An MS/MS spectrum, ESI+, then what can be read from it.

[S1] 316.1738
111.0434	72	C6H7O2+
113.0590	37	C6H9O2+
143.0695	49	C7H11O3+
155.0695	52	C8H11O3+
171.0646	27	C8H11O4+
189.0898	39	C12H13O2+
203.1059	33	C13H15O2+
221.1156	48	C13H17O3+ (C2H9NO3 lost)
231.1002	36	C14H15O3+ (CH11NO3 lost)
249.1107	97	C14H17O4+ (CH9NO2 lost)
263.1260	53	C15H19O4+ (2 H2O + NH3 lost)
267.1213	100	C14H19O5+ (CH7NO lost)
281.1365	81	C15H21O5+ (H2O + NH3 lost)
299.1472	51	C15H23O6+ (NH3 lost)
Interpretation: Composition C15H26NO6+; not identified further. Retention time: 5.6 min.

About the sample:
Source given for the study: environmental samples
Study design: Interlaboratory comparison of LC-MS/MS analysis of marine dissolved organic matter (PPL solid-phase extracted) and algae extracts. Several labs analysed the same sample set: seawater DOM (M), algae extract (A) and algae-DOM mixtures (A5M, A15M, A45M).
Material: algae extract 15% in marine DOM
Extract: PPL solid-phase extraction
Method: laboratory 30
Dataset: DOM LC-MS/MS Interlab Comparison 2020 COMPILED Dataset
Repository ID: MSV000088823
